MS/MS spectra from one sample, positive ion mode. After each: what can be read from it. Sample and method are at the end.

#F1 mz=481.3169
strong (>30%): 463.3062 [C27H43O6+] 463.2119 445.2972 427.2822 [C27H39O4+] 409.2740 [C27H37O3+] 347.2223 [C21H31O4+] 109.1012 [C8H13+] 99.0805 [C6H11O+] 81.0701 [C6H9+]
medium (5-30%): 389.2307
Annotation?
Ion formula C27H45O7+; adduct and structure open. Likely class: Steroids and steroid derivatives. Observed at 217 s.
Candidates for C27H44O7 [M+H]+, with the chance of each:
0.08 CC(C(O)CCC(C)(C)O)C1CCC2(O)C3=CC(=O)C4CC(O)C(O)C(O)C4(C)C3CCC12C
0.03 Ecdysterone, CC(C)(O)CCC(O)C(C)(O)C1CCC2(O)C3=CC(=O)C4CC(O)C(O)CC4(C)C3CCC12C
0.89 not listed

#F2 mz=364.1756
strong (>30%): 311.1268 [C19H19O4+] 209.0806 [C11H13O4+] 191.0699 [C11H11O3+] 133.0648 [C9H9O+]
medium (5-30%): 299.2006 269.1166 [C17H17O3+] 235.0957 [C13H15O4+] 107.0854 [C8H11+] 105.0699 [C8H9+] 81.0699 [C6H9+]
Best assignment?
Likely formula C19H22O6 ([M+NH4]+, ion C19H26NO6+). Observed at 212 s.

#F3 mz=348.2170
strong (>30%): 348.2208 [C20H30NO4+ precursor] 331.1895 [C20H27O4+] 285.1863 283.1698 [C19H23O2+] 267.1741 [C19H23O+] 159.1167 [C12H15+] 131.0854 [C10H11+] 121.1009 [C9H13+] 95.0855 [C7H11+] 81.0699 [C6H9+]
Which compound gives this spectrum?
Likely formula C20H26O4 ([M+NH4]+, ion C20H30NO4+). Observed at 241 s.
Candidates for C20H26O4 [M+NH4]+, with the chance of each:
0.08 Momilactone B, C=CC1(C)CCC2C(=CC3OC(=O)C4(C)C3C23CCC4(O)OC3)C1
0.07 C=C1C(=O)C23CCC1CC2C12CCCC(C)(COC1=O)C2CC3O
0.03 CC1(C(=O)O)CCCC2(C)C1CCC1(C=O)c3occc3CCC12
0.82 not listed

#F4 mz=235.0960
strong (>30%): 141.0546 [C7H9O3+] 95.0491 [C6H7O+]
medium (5-30%): 235.0963 [C13H15O4+ precursor] 180.0802 159.0652 [C7H11O4+] 129.0546 [C6H9O3+] 123.0440 [C7H7O2+] 107.0491 [C7H7O+] 67.0546 [C5H7+] 55.0183 [C3H3O+]
What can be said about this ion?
Likely formula C13H14O4 ([M+H]+, ion C13H15O4+). Observed at 175 s.

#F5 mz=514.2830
strong (>30%): 478.2616 [C26H40NO5S+] 353.2472 [C24H33O2+] 335.2376 [C24H31O+] 325.2509 307.2409 [C23H31+] 253.1951 [C19H25+] 159.1169 [C12H15+] 126.0219 [C2H8NO3S+] 95.0854 [C7H11+] 81.0702 [C6H9+]
Identity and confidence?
Likely formula C26H43NO7S ([M+H]+, ion C26H44NO7S+). Likely class: Steroids and steroid derivatives. Observed at 232 s.
Candidates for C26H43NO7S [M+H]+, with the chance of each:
0.20 CC(=CCC(=O)NCCS(=O)(=O)O)C1CCC2C3C(O)C(O)C4CC(O)CCC4(C)C3CCC12C (in silico)
0.03 CC(C=CC(=O)NCCS(=O)(=O)O)C1CCC2C3C(O)CC4CC(O)CCC4(C)C3CC(O)C12C (in silico)
0.77 not listed

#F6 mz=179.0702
strong (>30%): 133.0647 [C9H9O+] 105.0699 [C8H9+]
medium (5-30%): 136.0278 119.0491 [C8H7O+] 117.0699 [C9H9+] 111.0441 [C6H7O2+] 79.0544 [C6H7+] 67.0546 [C5H7+] 56.9652 55.0183 [C3H3O+]
Identity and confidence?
Ion formula C10H11O3+; adduct and structure open. Observed at 191 s.

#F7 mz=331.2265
strong (>30%): 331.2266 [C21H31O3+ precursor] 313.2148 [C21H29O2+] 295.2049 175.1481 [C13H19+] 161.1325 [C12H17+] 147.1170 [C11H15+] 135.1167 [C10H15+] 107.0856 [C8H11+]
medium (5-30%): 109.1011 [C8H13+] 95.0856 [C7H11+]
Best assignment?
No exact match. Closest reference: Androsterone, CC12CCC3C(CCC4CC(O)CCC43C)C1CCC2=O ([M+H-H2O]+ 273.2213), shifted by +58.0055 (+C2H2O2). Ion formula C21H31O3+. The formula is firmer than the structure. Observed at 244 s.

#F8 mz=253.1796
strong (>30%): 253.1787 [C15H25O3+ precursor] 193.1587 [C13H21O+] 147.1169 [C11H15+] 129.0546 [C6H9O3+] 109.1012 [C8H13+] 101.0597 [C5H9O2+] 71.0493 [C4H7O+] 69.0337 [C4H5O+]
medium (5-30%): 165.1276 [C11H17O+] 95.0855 [C7H11+]
What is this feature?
Ion formula C15H25O3+; adduct and structure open. Observed at 202 s.

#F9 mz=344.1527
strong (>30%): 327.2319 327.1260 [C16H23O5S+] 247.1328 [C15H19O3+] 229.1224 [C15H17O2+] 213.0583 [C10H13O3S+]
medium (5-30%): 253.1951 248.1362 201.1275 [C14H17O+] 180.1021 [C10H14NO2+] 159.1171 [C12H15+]
Which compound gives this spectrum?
Likely formula C16H22O5S ([M+NH4]+, ion C16H26NO5S+). Observed at 247 s.

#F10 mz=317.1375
strong (>30%): 299.1246 281.1165 [C18H17O3+] 187.0755 [C12H11O2+] 133.0646 [C9H9O+] 107.0489 [C7H7O+]
medium (5-30%): 317.1365 [C18H21O5+ precursor] 263.1055 [C18H15O2+] 253.1948 161.0600 [C10H9O2+] 145.0645 [C10H9O+]
Identity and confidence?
Ion formula C18H21O5+; adduct and structure open. Observed at 196 s.

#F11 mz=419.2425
strong (>30%): 419.2432 [C24H35O6+ precursor] 401.2307 [C24H33O5+] 81.0700 [C6H9+]
medium (5-30%): 383.2211 [C24H31O4+] 365.2095 [C24H29O3+] 173.0957 [C12H13O+] 147.1162 [C11H15+] 121.1009 [C9H13+] 107.0856 [C8H11+] 95.0854 [C7H11+]
Best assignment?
Ion formula C24H35O6+; adduct and structure open. Likely class: Steroids and steroid derivatives. Observed at 213 s.

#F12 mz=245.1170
strong (>30%): 245.1172 [C15H17O3+ precursor] 149.0597 [C9H9O2+] 147.0441 [C9H7O2+] 121.1011 [C9H13+] 69.0702 [C5H9+]
medium (5-30%): 215.1069 [C14H15O2+] 163.1119 [C11H15O+] 139.1117 121.0649 [C8H9O+] 97.0648 [C6H9O+]
Annotation?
Ion formula C15H17O3+; adduct and structure open. Observed at 201 s.

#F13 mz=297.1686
strong (>30%): 233.1538 [C15H21O2+]
medium (5-30%): 297.1670 [C16H25O5+ precursor] 251.1617 234.1574 215.1436 [C15H19O+] 197.1326 [C15H17+] 173.1321 [C13H17+] 121.1010 [C9H13+]
weak (<5%): 95.0857 [C7H11+] 81.0699 [C6H9+]
Best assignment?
Likely formula C16H24O5 ([M+H]+, ion C16H25O5+). Observed at 228 s.

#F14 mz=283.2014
strong (>30%): 283.2008 [C15H27N2O3+ precursor]
medium (5-30%): 183.1494 [C10H19N2O+] 84.0807 [C5H10N+]
weak (<5%): 201.1275 [C14H17O+] 140.1069 [C8H14NO+] 135.0803 [C9H11O+] 116.0709 [C5H10NO2+] 81.0700 [C6H9+] 70.0653 [C4H8N+] 67.0546 [C5H7+]
Best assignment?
Likely formula C15H26N2O3 ([M+H]+, ion C15H27N2O3+). Observed at 178 s.

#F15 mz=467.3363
strong (>30%): 413.3062 [C27H41O3+] 395.2950 [C27H39O2+] 377.2851 [C27H37O+] 344.1733 299.2356 281.2258 251.1799 [C19H23+] 141.0909 [C8H13O2+] 107.0852 [C8H11+]
medium (5-30%): 81.0702 [C6H9+]
Best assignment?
Likely formula C27H46O6 ([M+H]+, ion C27H47O6+). Likely class: Steroids and steroid derivatives. Observed at 216 s.

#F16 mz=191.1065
strong (>30%): 191.1065 [C12H15O2+ precursor] 173.0961 [C12H13O+] 163.1117 [C11H15O+] 145.1013 [C11H13+]
medium (5-30%): 167.9770 139.9819 135.1164 [C10H15+] 131.0855 [C10H11+] 121.1011 [C9H13+] 107.0855 [C8H11+]
Which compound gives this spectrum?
Ion formula C12H15O2+; adduct and structure open. Observed at 210 s.

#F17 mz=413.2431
strong (>30%): 307.2014 [C17H27N2O3+] 182.1176 [C10H16NO2+]
medium (5-30%): 269.1902 [C19H25O+] 247.1807 [C15H23N2O+] 210.1125 [C11H16NO3+] 157.0607 [C6H9N2O3+] 140.0678 122.0963 [C8H12N+] 107.0490 [C7H7O+] 99.0805 [C6H11O+]
Identity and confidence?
Ion formula C24H33N2O4+; adduct and structure open. Observed at 190 s.

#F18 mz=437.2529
strong (>30%): 437.2533 [C24H37O7+ precursor] 401.2304 [C24H33O5+] 383.2224 [C24H31O4+] 291.1595 [C17H23O4+] 279.1577 81.0700 [C6H9+]
medium (5-30%): 419.2433 [C24H35O6+] 243.1377 [C16H19O2+] 133.1013 [C10H13+] 93.0699 [C7H9+]
What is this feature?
Ion formula C24H37O7+; adduct and structure open. Observed at 212 s.

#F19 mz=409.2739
strong (>30%): 409.2736 [C27H37O3+ precursor]
medium (5-30%): 363.2693 [C26H35O+] 251.1801 [C19H23+] 209.1329 [C16H17+] 195.1165 [C15H15+] 157.1012 [C12H13+] 155.0857 [C12H11+] 145.1012 [C11H13+] 113.0964 [C7H13O+] 95.0857 [C7H11+]
What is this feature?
Precursor ion composition C27H37O3+; no structure assigned. Observed at 209 s.

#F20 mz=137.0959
strong (>30%): 137.0964 [C9H13O+ precursor] 128.9507 119.0855 [C9H11+] 109.1011 [C8H13+] 95.0856 [C7H11+] 93.0699 [C7H9+] 91.0542 [C7H7+] 67.0546 [C5H7+] 55.9349
medium (5-30%): 81.0700 [C6H9+]
What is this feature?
Ion formula C9H13O+; adduct and structure open. Observed at 203 s.

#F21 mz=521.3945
strong (>30%): 521.3962 [C30H53N2O5+ precursor] 503.3827 [C30H51N2O4+] 485.3751 [C30H49N2O3+] 147.1126 [C6H15N2O2+] 130.0864 [C6H12NO2+] 129.1022 [C6H13N2O+] 84.0809 [C5H10N+]
medium (5-30%): 135.1169 [C10H15+] 109.1012 [C8H13+] 95.0854 [C7H11+]
Which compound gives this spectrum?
Likely formula C30H52N2O5 ([M+H]+, ion C30H53N2O5+). Likely class: Steroids and steroid derivatives. Observed at 243 s.

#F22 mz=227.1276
strong (>30%): 191.1065 [C12H15O2+] 181.1222 [C11H17O2+] 163.1117 [C11H15O+] 153.1274 [C10H17O+] 111.0441 [C6H7O2+]
medium (5-30%): 145.1013 [C11H13+] 135.1168 [C10H15+] 111.0804 [C7H11O+] 83.0492 [C5H7O+] 67.0546 [C5H7+]
Annotation?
Ion formula C12H19O4+; adduct and structure open. Observed at 210 s.

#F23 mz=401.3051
strong (>30%): 401.3059 [C26H41O3+ precursor] 383.2954 [C26H39O2+] 129.0910 [C7H13O2+]
medium (5-30%): 365.2852 [C26H37O+] 159.1170 [C12H15+] 157.1010 [C12H13+] 145.1014 [C11H13+] 133.1010 [C10H13+] 107.0856 [C8H11+] 95.0855 [C7H11+]
Identity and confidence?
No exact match. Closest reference: cholic acid, CC(CCC(=O)O)C1CCC2C3C(O)CC4CC(O)CCC4(C)C3CC(O)C12C ([M+H-2H2O]+ 373.2737), shifted by +28.0313 (+C2H4). Ion formula C26H41O3+. The scaffold is a hypothesis. Observed at 230 s.

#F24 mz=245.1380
strong (>30%): 227.1277 [C12H19O4+] 191.1066 [C12H15O2+] 181.1224 [C11H17O2+] 163.1119 [C11H15O+] 111.0439 [C6H7O2+]
medium (5-30%): 153.1270 [C10H17O+] 145.1013 [C11H13+] 135.1169 [C10H15+] 109.1013 [C8H13+] 56.9653
Identity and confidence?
Likely formula C12H20O5 ([M+H]+, ion C12H21O5+). Observed at 211 s.
Candidates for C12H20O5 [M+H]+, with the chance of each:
0.18 4-Oxododecanedioic acid, O=C(O)CCCCCCCC(=O)CCC(=O)O
0.82 not listed

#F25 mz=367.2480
strong (>30%): 367.2495 [C21H35O5+ precursor] 331.2265 [C21H31O3+] 313.2155 [C21H29O2+] 295.2052 [C21H27O+] 147.1168 [C11H15+] 145.1013 [C11H13+] 133.1013 [C10H13+] 107.0855 [C8H11+] 105.0700 [C8H9+] 95.0856 [C7H11+]
Annotation?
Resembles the [M+H-H2O]+ spectrum of FA 18:2;O3 (m/z 311.2217); the precursor differs by +C3H4O. That gives C21H35O5+. The link is tentative. Observed at 170 s.

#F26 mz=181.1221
strong (>30%): 181.1222 [C11H17O2+ precursor] 164.0704 163.1118 [C11H15O+] 121.1012 [C9H13+] 111.9683 111.0805 [C7H11O+] 93.0697 [C7H9+] 83.0492 [C5H7O+] 56.9652 55.0183 [C3H3O+]
Identity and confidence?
Ion formula C11H17O2+; adduct and structure open. Observed at 210 s.

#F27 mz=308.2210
strong (>30%): 308.2211 [C18H30NO3+ precursor]
medium (5-30%): 290.2111 [C18H28NO2+] 81.0699 [C6H9+]
weak (<5%): 166.0854 [C9H12NO2+] 147.0440 [C9H7O2+] 95.0857 [C7H11+] 93.0697 [C7H9+] 67.0544 [C5H7+] 56.9653 55.0547 [C4H7+]
Which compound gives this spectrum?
Ion formula C18H30NO3+; adduct and structure open. Observed at 238 s.

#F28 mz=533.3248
strong (>30%): 462.2668 [C26H40NO4S+] 337.2512
medium (5-30%): 480.2778 [C26H42NO5S+] 465.2526 429.2309 319.2428 227.1429 [C16H19O+] 185.1295 126.0916 126.0220 [C2H8NO3S+]
What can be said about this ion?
Tentative: Taurocholic acid (C26H45NO7S, [M+NH4]+), CC(CCC(=O)NCCS(=O)(=O)O)C1CCC2C3C(O)CC4CC(O)CCC4(C)C3CC(O)C12C, or a close isomer. Class: Lipids and lipid-like molecules > Steroids and steroid derivatives. Observed at 251 s.

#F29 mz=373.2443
strong (>30%): 242.1505 [C11H20N3O3+] 86.0965 [C5H12N+]
medium (5-30%): 373.2470 [C17H33N4O5+ precursor] 297.2868 215.1391 [C10H19N2O3+] 120.0803 [C8H10N+] 116.0705 [C5H10NO2+] 84.0809 [C5H10N+] 72.0810 [C4H10N+] 70.0655 [C4H8N+]
What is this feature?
Likely formula C17H32N4O5 ([M+H]+, ion C17H33N4O5+). Observed at 162 s.

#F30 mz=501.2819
strong (>30%): 501.2813 [C27H42NaO7+ precursor]
medium (5-30%): 483.2644 431.3140 430.3038 429.3000 413.3025 [C25H42NaO3+] 411.2898 385.2344 [C22H34NaO4+] 95.0853 [C7H11+]
weak (<5%): 107.0853 [C8H11+]
What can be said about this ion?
Likely formula C27H42O7 ([M+Na]+, ion C27H42NaO7+). Observed at 223 s.

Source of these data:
Organism: Rattus norvegicus
Acquired on: maXis
Method: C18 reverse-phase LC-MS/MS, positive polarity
Material: feces
Dataset: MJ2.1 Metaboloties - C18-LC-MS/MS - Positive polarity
Keywords: MJ2.1 metabolites
